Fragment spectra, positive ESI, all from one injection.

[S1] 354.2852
59.0499 [100] "C3H7O+"
74.0971 [46]
138.0916 [40]
117.0913 [31] "C6H13O2+"
175.1332 [7] "C9H19O3+"
222.1494 [5]
57.0341 [5] "C3H5O+"
Interpretation: The ion is C17H40NO6+. Class: Organooxygen compounds. RT = 4.7 min

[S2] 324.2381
59.0499 [100] "C3H7O+"
115.0758 [45] "C6H11O2+"
74.0970 [23]
117.0909 [17] "C6H13O2+"
306.1347 [12]
57.0342 [12] "C3H5O+"
97.0651 [8] "C6H9O+"
278.1421 [7]
292.1181 [7]
260.1316 [6]
246.1138 [6]
159.1163 [5]
69.0704 [5] "C5H9+"
306.1721 [5]
Interpretation: The ion is C15H34NO6+. RT = 4.7 min

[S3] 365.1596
301.1442 [100] "C18H21O4+ (CH2O2 + H2O lost)"
347.1516 [80]
241.1226 [80] "C16H17O2+"
173.0966 [78] "C12H13O+"
255.1383 [77] "C17H19O2+"
319.1549 [72] "C18H23O5+ (CH2O2 lost)"
227.1067 [70] "C15H15O2+"
283.1331 [68] "C18H19O3+ (CH6O4 lost)"
74.0971 [66]
171.1165 [65] "C13H15+"
273.1471 [63]
215.1064 [63]
259.1324 [62]
83.0496 [61] "C5H7O+"
Interpretation: Ion C19H25O7+, likely [M+H]+ of C19H24O7; structure open. RT = 4.7 min

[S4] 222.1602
58.0658 [100] "C3H8N+"
86.0606 [80] "C4H8NO+"
195.1492 [19] "C11H19N2O+ (HCN lost)"
110.0967 [15] "C7H12N+"
222.1588 [11] "C12H20N3O+ precursor"
138.0918 [6] "C8H12NO+ (C4H8N2 lost)"
69.0342 [5] "C4H5O+"
177.1278 [4]
Interpretation: The ion is C12H20N3O+. RT = 4.7 min

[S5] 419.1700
71.0862 [100] "C5H11+"
149.0234 [84] "C8H5O3+"
57.0705 [62] "C4H9+"
74.0972 [53]
419.1753 [45] "C22H27O8+ precursor"
85.1017 [43] "C6H13+"
401.1601 [22] "C22H25O7+ (H2O lost)"
313.1426 [19]
355.1550 [19] "C21H23O5+ (CH2O2 + H2O lost)"
199.1129 [18] "C14H15O+"
267.1373 [18]
373.1673 [17]
227.1072 [17] "C15H15O2+"
105.0701 [17] "C8H9+"
Interpretation: The ion is C22H27O8+. RT = 5.2 min.
Chance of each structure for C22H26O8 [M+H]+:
pseudolaric acid C2, CC(=O)OC12CCC(C(=O)O)=CCC13CCC2C(C)(C=CC=C(C)C(=O)O)OC3=O 15%
something else 85%

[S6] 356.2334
74.0970 [100] "C4H12N+"
181.0649 [45] "C13H9O+"
218.2787 [12]
238.1230 [11] "C16H16NO+"
266.1182 [10]
57.0706 [9] "C4H9+"
Interpretation: Level 4: C21H29N3O2 | [M+H]+. RT = 5.7 min

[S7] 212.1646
166.1591 [100] "C11H20N+ (CH2O2 lost)"
212.1648 [94] "C12H22NO2+ precursor"
149.1326 [72] "C11H17+ (CH5NO2 lost)"
83.0861 [69] "C6H11+"
181.0647 [65]
69.0706 [61] "C5H9+"
81.0705 [40] "C6H9+"
93.0704 [38] "C7H9+"
107.0860 [30] "C8H11+"
167.1432 [24] "C11H19O+ (CH3NO lost)"
67.0549 [24] "C5H7+"
95.0861 [22] "C7H11+"
97.0654 [21] "C6H9O+"
57.0706 [20] "C4H9+"
Interpretation: The ion is C12H22NO2+. RT = 6.0 min.
Chance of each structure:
azacyclotridecane-2,13-dione, O=C1CCCCCCCCCCC(=O)N1 as [M+H]+ 16%
12-amino-12-oxododecanoic acid, NC(=O)CCCCCCCCCCC(=O)O as [M+H-H2O]+ (in silico) 9%
something else 75%

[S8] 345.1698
345.1691 [100] "C20H25O5+ precursor"
327.1594 [39] "C20H23O4+ (H2O lost)"
281.1898 [37]
285.1492 [28] "C18H21O3+ (C2H4O2 lost)"
299.1638 [26]
281.1537 [22] "C19H21O2+ (CH2O2 + H2O lost)"
119.0858 [19] "C9H11+"
253.1583 [18]
171.1168 [18] "C13H15+"
239.1432 [18] "C17H19O+"
199.1121 [17] "C14H15O+"
157.1016 [17] "C12H13+"
218.8223 [17]
211.1115 [16] "C15H15O+"
Interpretation: The ion is C20H25O5+. RT = 6.0 min

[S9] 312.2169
74.0970 [100]
58.0658 [39]
172.0756 [13]
57.0706 [9] "C4H9+"
306.2615 [7]
209.1304 [7]
225.0546 [7]
71.9623 [5]
Interpretation: The ion is C17H30NO4+. RT = 6.8 min

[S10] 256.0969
167.0857 [100] "C13H11+ (C2H3NO3 lost)"
211.0753 [21] "C14H11O2+ (CH3NO lost)"
195.0806 [18] "C14H11O+ (CH3NO2 lost)"
239.0705 [17] "C15H11O3+ (NH3 lost)"
238.0864 [12] "C15H12NO2+ (H2O lost)"
221.0599 [10] "C15H9O2+ (H2O + NH3 lost)"
165.0703 [7] "C13H9+ (C2H5NO3 lost)"
194.0962 [6] "C14H12N+ (CH2O3 lost)"
152.0617 [5]
Interpretation: The ion is C15H14NO3+. RT = 7.0 min

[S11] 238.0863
105.0340 [100] "C7H5O+"
137.0474 [42] "C7H7NO2+•"
238.0862 [40] "C15H12NO2+ precursor"
133.0524 [35] "C8H7NO+•"
210.0915 [19] "C14H12NO+ (CO lost)"
105.0575 [18] "C7H7N+•"
194.0962 [9] "C14H12N+ (CO2 lost)"
182.0966 [5] "C13H12N+ (C2O2 lost)"
222.9007 [5]
220.0764 [5] "C15H10NO+ (H2O lost)"
Interpretation: The ion is C15H12NO2+. RT = 7.0 min

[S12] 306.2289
113.0712 [100] "C5H9N2O+"
289.2032 [53] "C16H25N4O+ (NH3 lost)"
221.1533 [16] "C12H19N3O+•"
70.0658 [12] "C4H8N+"
85.0764 [10] "C4H9N2+"
74.0972 [9] "C4H12N+"
177.1391 [7] "C11H17N2+"
58.0659 [7] "C3H8N+"
126.9256 [6]
177.0925 [5]
95.0863 [5] "C7H11+"
260.1729 [5]
Interpretation: Tentative composition C16H28N5O+. RT = 7.1 min

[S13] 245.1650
136.0758 [100] "C8H10NO+"
119.0494 [82] "C8H7O+"
93.0704 [40] "C7H9+"
245.1657 [18] "C15H21N2O+ precursor"
176.1071 [12] "C11H14NO+ (C4H7N lost)"
171.1169 [5] "C13H15+ (C2H6N2O lost)"
185.1323 [5] "C14H17+ (CH4N2O lost)"
219.2386 [5]
157.1009 [4] "C12H13+ (C3H8N2O lost)"
Interpretation: The ion is C15H21N2O+. RT = 7.2 min

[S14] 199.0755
181.0649 [100] "C13H9O+ (H2O lost)"
74.0971 [78]
100.0762 [22]
153.0701 [20] "C12H9+ (CH2O2 lost)"
72.0449 [7]
69.0706 [7]
83.0862 [6]
171.1172 [5]
157.1014 [5]
93.0703 [5]
128.9510 [4]
55.0550 [4]
143.0858 [4] "C11H11+ (C2O2 lost)"
Interpretation: Ion C13H11O2+, likely [M+H]+ of C13H10O2; structure open. RT = 7.3 min.
Chance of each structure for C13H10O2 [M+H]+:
Xanthydrol, OC1c2ccccc2Oc2ccccc21 5%
4-phenylbenzoic-acid, O=C(O)c1ccc(-c2ccccc2)cc1 4%
2-phenylbenzoic acid, O=C(O)c1ccccc1-c1ccccc1 3%
something else 88%

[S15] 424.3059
74.0971 [100] "C4H12N+"
101.0602 [14] "C5H9O2+"
57.0706 [10] "C4H9+"
Interpretation: The ion is C24H42NO5+. RT = 7.5 min

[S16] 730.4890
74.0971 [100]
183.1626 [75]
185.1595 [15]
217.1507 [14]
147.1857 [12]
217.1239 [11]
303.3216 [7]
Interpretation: No annotation. RT = 7.5 min

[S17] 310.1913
181.0651 [100] "C13H9O+"
238.1229 [16] "C16H16NO+ (C3H8N2 lost)"
58.0659 [8] "C3H8N+"
265.1339 [7] "C17H17N2O+ (C2H7N lost)"
303.3278 [7]
101.8656 [5]
172.9926 [5]
Interpretation: Tentative composition C19H24N3O+. RT = 7.7 min

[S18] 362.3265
362.3265 [100] "C20H44NO4+ precursor"
120.1022 [32] "C5H14NO2+"
74.0971 [17] "C4H12N+"
102.0918 [14] "C5H12NO+"
57.0706 [9] "C4H9+"
88.0760 [6] "C4H10NO+"
58.0657 [5] "C3H8N+"
71.0860 [4] "C5H11+"
75.0446 [4] "C3H7O2+"
318.3008 [4] "C18H40NO3+ (C2H4O lost)"
132.1020 [3] "C6H14NO2+"
85.1017 [3] "C6H13+"
218.9185 [3]
218.9430 [2]
Interpretation: The ion is C20H44NO4+. Class: Organonitrogen compounds. RT = 7.7 min

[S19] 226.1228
91.0548 [100] "C7H7+"
218.8214 [17]
226.1233 [11] "C15H16NO+ precursor"
181.1003 [6]
217.0355 [4]
Interpretation: The ion is C15H16NO+. RT = 8.4 min

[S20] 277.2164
179.1431 [100] "C12H19O+ (C6H10O lost)"
165.0911 [43] "C10H13O2+"
203.1433 [31] "C14H19O+ (C4H10O lost)"
221.1525 [17]
161.0964 [13] "C11H13O+"
277.2169 [12] "C18H29O2+ precursor"
95.0862 [8] "C7H11+"
235.1699 [6] "C15H23O2+ (C3H6 lost)"
121.1016 [6] "C9H13+"
81.0707 [5] "C6H9+"
133.1011 [5] "C10H13+"
83.0498 [5] "C5H7O+"
107.0863 [4] "C8H11+"
231.1755 [4] "C16H23O+ (C2H6O lost)"
Interpretation: The ion is C18H29O2+. RT = 8.4 min

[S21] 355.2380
74.0970 [100] "C4H12N+"
195.0807 [16] "C14H11O+"
57.0707 [13] "C4H9+"
355.2424 [12] "C22H31N2O2+ precursor"
212.1074 [12] "C14H14NO+"
337.1822 [8]
167.0856 [8] "C13H11+"
81.0703 [7] "C6H9+"
289.3289 [5]
Interpretation: The ion is C22H31N2O2+. RT = 8.5 min

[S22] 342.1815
105.0339 [100] "C7H5O+"
86.0606 [53] "C4H8NO+"
172.0759 [26] "C11H10NO+"
74.0972 [10] "C4H12N+"
58.0660 [10] "C3H8N+"
193.1343 [7] "C11H17N2O+"
Interpretation: Formula only (level 4): C19H23N3O3, [M+H]+. RT = 8.5 min

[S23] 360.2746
227.2008 [100] "C14H27O2+"
160.0969 [88] "C7H14NO3+"
100.0761 [35] "C5H10NO+"
56.0502 [23] "C3H6N+"
116.0708 [23] "C5H10NO2+"
74.0971 [20] "C4H12N+"
57.0706 [12] "C4H9+"
178.1078 [9] "C7H16NO4+"
128.0705 [8] "C6H10NO2+"
221.9954 [7]
360.2730 [7] "C19H38NO5+ precursor"
74.0606 [6] "C3H8NO+"
59.0500 [5] "C3H7O+"
88.0759 [4] "C4H10NO+"
Interpretation: Ion C19H38NO5+, likely [M+H]+ of C19H37NO5; structure open. RT = 8.9 min

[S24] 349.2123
105.0339 [100] "C7H5O+"
191.0704 [55] "C11H11O3+"
126.0916 [53] "C7H12NO+"
171.1130 [36] "C8H15N2O2+"
154.0866 [18] "C8H12NO2+"
227.1758 [12] "C12H23N2O2+"
74.0971 [12] "C4H12N+"
69.0342 [10] "C4H5O+"
217.9048 [5]
123.0445 [4] "C7H7O2+"
Interpretation: Ion C19H29N2O4+, likely [M+H]+ of C19H28N2O4; structure open. RT = 8.9 min

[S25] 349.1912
194.0728 [100] "C14H10O+•"
167.0857 [21] "C13H11+"
195.0807 [15] "C14H11O+"
262.1227 [9] "C18H16NO+ (C4H9NO lost)"
279.1496 [5] "C18H19N2O+ (C4H6O lost)"
110.0967 [4] "C7H12N+"
234.1280 [4] "C17H16N+"
Interpretation: The ion is C22H25N2O2+. RT = 9.1 min

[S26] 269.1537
269.1543 [100] "C18H21O2+ precursor"
137.0970 [14] "C9H13O+"
159.0804 [12] "C11H11O+"
183.1171 [11] "C14H15+ (C4H6O2 lost)"
57.0708 [11] "C4H9+"
209.1325 [11] "C16H17+ (C2H4O2 lost)"
223.1483 [11] "C17H19+ (CH2O2 lost)"
223.1130 [9] "C16H15O+ (C2H6O lost)"
131.0852 [8] "C10H11+"
251.1434 [8] "C18H19O+ (H2O lost)"
195.1180 [8] "C15H15+ (C3H6O2 lost)"
81.0704 [8] "C6H9+"
211.1111 [7]
199.1122 [7] "C14H15O+ (C4H6O lost)"
Interpretation: The ion is C18H21O2+. RT = 9.1 min.
Chance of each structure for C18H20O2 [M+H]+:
CC12CCc3c(ccc4c3CCC(O)=C4)C1CCC2=O 16%
something else 84%

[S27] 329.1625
329.1626 [100] "C20H22N2NaO+ precursor"
98.9844 [22]
74.0970 [12] "C4H12N+"
157.1007 [11]
283.1705 [9]
95.0856 [8] "C7H11+"
311.1638 [7]
171.1170 [6] "C13H15+"
119.0858 [6] "C9H11+"
95.0493 [6] "C6H7O+"
72.9025 [5]
260.1063 [5] "C16H15NNaO+ (C4H7N lost)"
311.2015 [5]
269.1528 [5]
Interpretation: The ion is C20H22N2NaO+. This ion alone may not settle the call. RT = 9.2 min

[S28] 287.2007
287.2000 [100] "C19H27O2+ precursor"
165.1278 [22] "C11H17O+"
255.1746 [21] "C18H23O+ (CH4O lost)"
227.1804 [14] "C17H23+ (C2H4O2 lost)"
257.1900 [14] "C18H25O+ (CH2O lost)"
171.1169 [12] "C13H15+"
241.1593 [12] "C17H21O+ (C2H6O lost)"
269.1555 [12]
159.1169 [12] "C12H15+"
185.1328 [10] "C14H17+"
157.1014 [10] "C12H13+"
187.1123 [10] "C13H15O+"
213.1643 [10] "C16H21+ (C3H6O2 lost)"
197.1334 [9] "C15H17+ (C4H10O2 lost)"
Interpretation: The ion is C19H27O2+. RT = 9.3 min

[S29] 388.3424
74.0970 [100]
57.0707 [17] "C4H9+"
81.0705 [15] "C6H9+"
95.0860 [12] "C7H11+"
67.0543 [9] "C5H7+"
109.1016 [8] "C8H13+"
53.9587 [7]
176.9285 [7]
97.1009 [7] "C7H13+"
214.8961 [7]
139.8591 [7]
135.1169 [7] "C10H15+"
110.8961 [5]
Interpretation: The ion is C22H46NO4+. RT = 9.4 min

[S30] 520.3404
184.0735 [100] "C5H15NO4P+"
104.1074 [80] "C5H14NO+"
86.0970 [25] "C5H12N+"
125.0000 [11] "C2H6O4P+"
60.0815 [9] "C3H10N+"
74.0971 [8] "C4H12N+"
Interpretation: LPC 18:2, C26H50NO7P, [M+H]+; lysophosphatidylcholine by its class-specific fragments. RT = 9.6 min

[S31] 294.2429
277.2164 [100] "C18H29O2+ (NH3 lost)"
170.1178 [94] "C9H16NO2+"
107.0860 [89] "C8H11+"
151.1118 [88] "C10H15O+"
69.0705 [82] "C5H9+"
81.0705 [72] "C6H9+"
67.0549 [68] "C5H7+"
93.0704 [60] "C7H9+"
95.0497 [54] "C6H7O+"
81.0340 [51] "C5H5O+"
79.0549 [51] "C6H7+"
125.0965 [41] "C8H13O+"
161.1326 [39] "C12H17+"
135.0806 [39] "C9H11O+"
Interpretation: The ion is C18H32NO2+. RT = 9.8 min

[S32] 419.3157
149.0236 [100] "C8H5O3+"
71.0862 [100] "C5H11+"
85.1015 [58] "C6H13+"
57.0705 [52] "C4H9+"
74.0971 [19]
66.9721 [7]
Interpretation: The ion is C26H43O4+. Class: Benzene and substituted derivatives. RT = 9.8 min

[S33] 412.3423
74.0971 [100] "C4H12N+"
218.8166 [20]
57.0706 [15] "C4H9+"
67.8820 [5]
Interpretation: The ion is C24H46NO4+. RT = 10.1 min

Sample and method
Source given for the study: environmental samples
Acquired on: Q Exactive HF
Preparation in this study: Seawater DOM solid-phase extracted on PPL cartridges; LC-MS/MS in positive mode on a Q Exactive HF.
Method: LC-MS/MS positive mode, Q Exactive HF
Extract: PPL solid-phase extraction
Material: seawater dissolved organic matter
Setting: ocean cast 12
Project: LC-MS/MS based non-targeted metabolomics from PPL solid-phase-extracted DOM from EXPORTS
Tags: DOM, LC-MS/MS
